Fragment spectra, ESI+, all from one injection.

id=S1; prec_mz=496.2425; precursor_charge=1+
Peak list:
MZ 496.2430 INT 100 <C25H31FN7O3+ precursor>
MZ 478.2353 INT 9 <C25H29FN7O2+>
MZ 478.2090 INT 6
MZ 452.2119 INT 9 <C24H27FN5O3+>
MZ 450.1300 INT 2
MZ 399.1978 INT 14
MZ 399.1757 INT 9 <C23H20FN6+>
MZ 357.1107 INT 3 <C16H14FN6O3+>
MZ 353.1839 INT 2 <C21H25N2O3+>
MZ 293.2147 INT 4 <C16H26FN4+>
MZ 286.1024 INT 9 <C20H13FN+>
MZ 268.0959 INT 8
Assignment: C25H31FN7O3+ fits the precursor and fragments; [M+H]+ of C25H30FN7O3. Structure not assigned. It comes off at 1085 s.

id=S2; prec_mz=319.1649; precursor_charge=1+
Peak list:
MZ 301.1477 INT 5
MZ 273.1586 INT 32 <C16H21N2O2+>
MZ 245.1661 INT 100 <C15H21N2O+>
MZ 188.1337 INT 8
MZ 132.0779 INT 12
MZ 130.0728 INT 3
MZ 126.0909 INT 3
MZ 120.0806 INT 30 <C8H10N+>
MZ 105.0676 INT 5
MZ 103.0544 INT 9 <C8H7+>
MZ 98.0971 INT 15 <C6H12N+>
MZ 81.0725 INT 3
MZ 79.0534 INT 2
MZ 77.0415 INT 3
Assignment: Ion C17H23N2O4+, likely [M+H]+ of C17H22N2O4; structure open. Confidence 0.97. It comes off at 1088 s.

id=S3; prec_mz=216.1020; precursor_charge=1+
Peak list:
MZ 198.1030 INT 4
MZ 188.1051 INT 10
MZ 131.0486 INT 4 <C9H7O+>
MZ 121.0644 INT 100 <C8H9O+>
MZ 105.0726 INT 3
MZ 103.0547 INT 43 <C8H7+>
MZ 102.0503 INT 3
MZ 93.0701 INT 24 <C7H9+>
MZ 91.0543 INT 26 <C7H7+>
MZ 86.0984 INT 4
MZ 77.0393 INT 72 <C6H5+>
MZ 68.0518 INT 3
MZ 65.0401 INT 5
MZ 51.0256 INT 7
Assignment: Ion formula C13H14NO2+; adduct and structure open. Confidence 1.00. It comes off at 1089 s.

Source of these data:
Source given for the study: vinegar
MS platform: Agilent 5977B,  TripleTOF5600
Material: commercial vinegar
Study: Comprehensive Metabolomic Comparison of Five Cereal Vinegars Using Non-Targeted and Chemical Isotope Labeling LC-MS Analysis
